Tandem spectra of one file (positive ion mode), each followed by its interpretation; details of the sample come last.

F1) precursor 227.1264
79.0537, 3; 95.0485, 4; 97.0642, 4; 107.0485, 11 = C7H7O+; 107.0849, 4 = C8H11+; 109.0641, 5 = C7H9O+; 121.1003, 7 = C9H13+; 123.0795, 3; 127.0746, 5 = C7H11O2+; 131.0848, 5 = C10H11+ (loss of C2H8O4); 145.1003, 13 = C11H13+ (loss of CH6O4); 149.0952, 5 = C10H13O+ (loss of C2H6O3); 155.0845, 18 = C12H11+ (loss of H8O4); 163.1107, 10 = C11H15O+ (loss of CH2O2 + H2O); 167.0694, 6 = C9H11O3+ (loss of C3H8O); 167.1056, 4 = C10H15O2+ (loss of C2H4O2); 173.0950, 36 = C12H13O+ (loss of 3 H2O); 177.0900, 4 = C11H13O2+ (loss of CH6O2); 181.1212, 6 = C11H17O2+ (loss of CH2O2); 191.1055, 100 = C12H15O2+ (loss of 2 H2O); 209.1158, 19 = C12H17O3+ (loss of H2O); 227.1255, 21 = precursor
Annotation: Ion formula C12H19O4+; adduct and structure open. Confidence 1.00. RT = 308 s

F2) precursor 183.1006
71.0487, 11 = C4H7O+; 79.0537, 16 = C6H7+; 81.0329, 2; 85.0279, 1; 93.0692, 2; 95.0849, 6 = C7H11+ (loss of C3H4O3); 98.9835, 32; 99.0434, 100 = C5H7O2+ (loss of C5H8O); 105.0692, 3; 109.0641, 2; 113.9629, 5; 119.0848, 14 = C9H11+ (loss of CH2O2 + H2O); 121.0640, 4; 123.0796, 15 = C8H11O+ (loss of C2H4O2); 127.0146, 15; 137.0952, 33 = C9H13O+ (loss of CH2O2); 141.9579, 1; 147.0795, 3; 151.0744, 3; 155.0457, 5; 165.0899, 47 = C10H13O2+ (loss of H2O); 183.1003, 8 = precursor
Annotation: Ion formula C10H15O3+; adduct and structure open. Confidence 1.00. RT = 309 s

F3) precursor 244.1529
99.0434, 10 = C5H7O2+; 107.0485, 6 = C7H7O+; 109.0641, 5 = C7H9O+; 111.0798, 3; 115.0380, 3; 121.1005, 4; 127.0746, 6 = C7H11O2+; 131.0847, 3; 137.0591, 3; 145.1003, 8 = C11H13+ (loss of CH9NO4); 155.0694, 7 = C8H11O3+ (loss of C4H11NO); 155.0846, 10 = C12H11+ (loss of H11NO4); 163.1108, 8 = C11H15O+ (loss of CH7NO3); 166.0934, 3; 167.1056, 2; 169.0849, 3; 173.0950, 25 = C12H13O+ (loss of H9NO3); 181.1213, 8 = C11H17O2+ (loss of CH5NO2); 191.1055, 100 = C12H15O2+ (loss of 2 H2O + NH3); 194.0887, 5; 209.1159, 41 = C12H17O3+ (loss of H2O + NH3); 227.1263, 94 = C12H19O4+ (loss of NH3)
Annotation: Ion formula C12H22NO4+; adduct and structure open. Confidence 1.00. RT = 309 s

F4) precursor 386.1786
72.0820, 27; 85.0642, 20 = C5H9O+; 88.0388, 58; 95.0849, 24 = C7H11+; 175.1105, 19 = C12H15O+; 203.1055, 43 = C13H15O2+; 217.1208, 18 = C14H17O2+; 231.1004, 22; 245.1159, 29 = C15H17O3+; 273.1103, 33 = C16H17O4+; 277.1052, 20 = C15H17O5+; 291.1211, 43 = C16H19O5+ (loss of C2H9NO3); 301.1059, 20 = C17H17O5+ (loss of CH11NO3); 305.1367, 52 = C17H21O5+ (loss of CH7NO3); 309.1315, 26 = C16H21O6+ (loss of C2H7NO2); 319.1158, 39 = C17H19O6+ (loss of CH9NO2); 323.1471, 38 = C17H23O6+ (loss of CH5NO2); 333.1312, 43 = C18H21O6+ (loss of 2 H2O + NH3); 337.1260, 39 = C17H21O7+ (loss of CH7NO); 351.1416, 100 = C18H23O7+ (loss of H2O + NH3); 354.1890, 53; 369.1525, 60 = C18H25O8+ (loss of NH3)
Annotation: Ion formula C18H28NO8+; adduct and structure open. Confidence 1.00. RT = 310 s

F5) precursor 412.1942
257.1150, 17; 271.1313, 24 = C17H19O3+; 285.1468, 18 = C18H21O3+; 289.1420, 18 = C17H21O4+; 299.1260, 21 = C18H19O4+; 313.1390, 19; 317.1003, 19 = C17H17O6+ (loss of C3H13NO2); 317.1367, 30 = C18H21O5+ (loss of C2H9NO3); 331.1523, 49 = C19H23O5+ (loss of CH7NO3); 334.1303, 17; 345.1310, 25 = C19H21O6+ (loss of CH9NO2); 349.1253, 22 = C18H21O7+ (loss of C2H9NO); 349.1630, 34 = C19H25O6+ (loss of CH5NO2); 352.1387, 17; 359.1469, 38 = C20H23O6+ (loss of 2 H2O + NH3); 363.1051, 23; 363.1416, 23 = C19H23O7+ (loss of CH7NO); 377.1189, 32; 377.1575, 100 = C20H25O7+ (loss of H2O + NH3); 380.1325, 19; 395.1295, 24; 395.1721, 67
Annotation: Ion C20H30NO8+, likely [M+NH4]+ of C20H26O8; structure open. Confidence 0.97. RT = 310 s

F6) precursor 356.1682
58.0651, 14; 60.0807, 5; 70.0647, 4; 158.0717, 100 = C11H10O+•; 159.0795, 28 = C11H11O+; 198.9739, 5; 218.0928, 14 = C13H14O3+•; 222.9737, 4; 228.9845, 17; 236.9895, 24; 243.1687, 5; 261.1106, 4; 264.9842, 12; 275.1259, 3; 293.1364, 5 = C16H21O5+ (loss of CH5NO2); 297.0104, 40; 307.1157, 3; 321.1313, 11 = C17H21O6+ (loss of H2O + NH3); 321.1679, 3; 324.1423, 9 = C16H22NO6+ (loss of CH4O); 339.1418, 8 = C17H23O7+ (loss of NH3); 356.1682, 13 = precursor
Annotation: Ion C17H26NO7+, likely [M+NH4]+ of C17H22O7; structure open. Confidence 0.90. RT = 310 s

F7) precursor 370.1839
121.0641, 19 = C8H9O+; 131.0695, 51 = C6H11O3+; 197.1283, 19; 215.1046, 20; 229.1210, 24 = C15H17O2+; 257.1147, 22 = C16H17O3+; 261.1111, 20 = C15H17O4+; 275.0893, 21 = C15H15O5+ (loss of C3H13NO2); 275.1258, 30 = C16H19O4+ (loss of C2H9NO3); 289.1414, 37 = C17H21O4+ (loss of CH7NO3); 303.1207, 23 = C17H19O5+ (loss of CH9NO2); 307.1157, 29 = C16H19O6+ (loss of C2H9NO); 307.1520, 36 = C17H23O5+ (loss of CH5NO2); 310.1263, 23 = C15H20NO6+ (loss of C3H8O); 317.1361, 54 = C18H21O5+ (loss of 2 H2O + NH3); 321.0944, 20; 321.1317, 29 = C17H21O6+ (loss of CH7NO); 335.1095, 37; 335.1468, 100 = C18H23O6+ (loss of H2O + NH3); 338.1216, 39; 353.1192, 40; 353.1571, 73 = C18H25O7+ (loss of NH3)
Annotation: Ion formula C18H28NO7+; adduct and structure open. Confidence 1.00. RT = 311 s

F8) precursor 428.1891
245.1160, 28 = C15H17O3+; 255.1009, 27; 269.1153, 19 = C17H17O3+; 273.1100, 29; 287.1258, 34 = C17H19O4+; 301.1046, 34 = C17H17O5+; 315.1204, 45 = C18H19O5+; 319.1514, 20 = C18H23O5+; 329.1359, 22 = C19H21O5+ (loss of CH9NO4); 333.0937, 23; 333.1312, 53 = C18H21O6+ (loss of C2H9NO3); 343.1154, 25 = C19H19O6+ (loss of CH11NO3); 347.1466, 46 = C19H23O6+ (loss of CH7NO3); 351.1418, 31 = C18H23O7+ (loss of C2H7NO2); 361.1255, 50 = C19H21O7+ (loss of CH9NO2); 365.1192, 20; 365.1573, 39 = C19H25O7+ (loss of CH5NO2); 375.1413, 55 = C20H23O7+ (loss of 2 H2O + NH3); 379.1372, 60 = C19H23O8+ (loss of CH7NO); 393.1126, 22; 393.1526, 100 = C20H25O8+ (loss of H2O + NH3); 411.1643, 56
Annotation: Ion C20H30NO9+, likely [M+NH4]+ of C20H26O9; structure open. Confidence 0.96. RT = 312 s

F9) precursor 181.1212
55.0178, 25 = C3H3O+; 79.0537, 20 = C6H7+; 81.0694, 13 = C6H9+; 91.0536, 8 = C7H7+ (loss of C4H10O2); 93.0693, 52 = C7H9+ (loss of C4H8O2); 95.0849, 16 = C7H11+ (loss of C4H6O2); 105.0693, 19 = C8H9+ (loss of C3H8O2); 107.0848, 55 = C8H11+ (loss of C3H6O2); 117.0691, 9 = C9H9+ (loss of C2H8O2); 119.0848, 16 = C9H11+ (loss of C2H6O2); 121.0641, 32 = C8H9O+ (loss of C3H8O); 121.1004, 100 = C9H13+ (loss of C2H4O2); 123.0796, 22 = C8H11O+ (loss of C3H6O); 125.0953, 80 = C8H13O+ (loss of C3H4O); 135.0796, 25 = C9H11O+ (loss of C2H6O); 135.1160, 28 = C10H15+ (loss of CH2O2); 139.0746, 11 = C8H11O2+ (loss of C3H6); 145.1002, 19 = C11H13+ (loss of 2 H2O); 153.0900, 52 = C9H13O2+ (loss of C2H4); 163.1107, 58 = C11H15O+ (loss of H2O); 164.0695, 11; 181.1208, 43 = precursor
Annotation: Ion formula C11H17O2+; adduct and structure open. May be an in-source fragment. Confidence 1.00. RT = 312 s

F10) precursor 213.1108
55.0178, 8 = C3H3O+; 67.0539, 2 = C5H7+; 79.0538, 5 = C6H7+; 81.0694, 3 = C6H9+; 85.0279, 2 = C4H5O2+; 91.0536, 3 = C7H7+; 93.0693, 9 = C7H9+; 97.0641, 2 = C6H9O+; 107.0848, 31 = C8H11+; 109.1006, 2 = C8H13+; 111.0434, 4 = C6H7O2+; 117.0690, 3; 121.0640, 4 = C8H9O+ (loss of C3H8O3); 125.0953, 52 = C8H13O+ (loss of C3H4O3); 135.0796, 17 = C9H11O+ (loss of C2H6O3); 139.0744, 2 = C8H11O2+ (loss of C3H6O2); 153.0900, 100 = C9H13O2+ (loss of C2H4O2); 163.0743, 10 = C10H11O2+ (loss of CH6O2); 171.1007, 3; 181.0847, 17 = C10H13O3+ (loss of CH4O); 199.0952, 11; 213.1099, 2 = precursor
Annotation: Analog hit: Papyracillic acid A | C=C1C(C)C(C)(O)OC12OC(=O)C=C2OC | [M+H]+ | delta -13.9793 | +H2 -O. 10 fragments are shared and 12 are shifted. That gives C11H16O4 ([M+H]+). Most simply a carbonyl reduced to CH2, position undetermined. The link is tentative. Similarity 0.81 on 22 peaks. RT = 312 s

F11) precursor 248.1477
55.0178, 2; 93.0693, 5 = C7H9+; 97.0642, 2; 107.0848, 7 = C8H11+; 111.0432, 1; 111.0797, 1; 125.0953, 14 = C8H13O+; 135.0796, 4; 139.0746, 3; 153.0900, 100 = C9H13O2+ (loss of C2H9NO3); 163.0741, 2; 167.0694, 1; 171.1006, 6 = C9H15O3+ (loss of C2H7NO2); 181.0848, 48 = C10H13O3+ (loss of CH9NO2); 185.1161, 7 = C10H17O3+ (loss of CH5NO2); 188.0016, 5; 188.0688, 1; 199.0953, 28 = C10H15O4+ (loss of CH7NO); 213.1108, 44 = C11H17O4+ (loss of H2O + NH3); 230.0789, 2; 230.1179, 1
Annotation: Ion C11H22NO5+, likely [M+NH4]+ of C11H18O5; structure open. Confidence 0.99. RT = 312 s

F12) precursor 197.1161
79.0538, 23 = C6H7+; 81.0694, 16 = C6H9+; 91.0537, 14 = C7H7+; 93.0694, 100 = C7H9+; 95.0486, 14 = C6H7O+; 95.0850, 23 = C7H11+; 105.0694, 17 = C8H9+ (loss of C3H8O3); 107.0849, 81 = C8H11+ (loss of C3H6O3); 109.0642, 20 = C7H9O+ (loss of C4H8O2); 109.1007, 18 = C8H13+ (loss of C3H4O3); 119.0849, 18 = C9H11+ (loss of C2H6O3); 121.0641, 21 = C8H9O+ (loss of C3H8O2); 123.0797, 81 = C8H11O+ (loss of C3H6O2); 133.1004, 81 = C10H13+ (loss of CH2O2 + H2O); 135.1161, 41 = C10H15+ (loss of CH2O3); 137.0591, 29 = C8H9O2+ (loss of C3H8O); 137.0954, 45 = C9H13O+ (loss of C2H4O2); 151.1109, 41 = C10H15O+ (loss of CH2O2); 161.0951, 28 = C11H13O+ (loss of 2 H2O); 165.0900, 23; 179.1056, 70 = C11H15O2+ (loss of H2O); 197.1161, 28 = precursor
Annotation: [M+H]+ of C11H16O3. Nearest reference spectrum Loliolide, CC1(C)CC(O)CC2(C)OC(=O)C=C12; the fit is partial, so an isomer is as likely. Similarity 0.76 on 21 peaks. RT = 312 s

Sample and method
Source given for the study: environmental samples
Preparation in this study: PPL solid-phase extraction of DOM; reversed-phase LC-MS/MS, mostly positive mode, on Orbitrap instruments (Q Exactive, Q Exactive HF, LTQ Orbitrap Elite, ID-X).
Sample: extract: PPL solid-phase extraction; method: laboratory 30; material: marine dissolved organic matter, PPL extract
Data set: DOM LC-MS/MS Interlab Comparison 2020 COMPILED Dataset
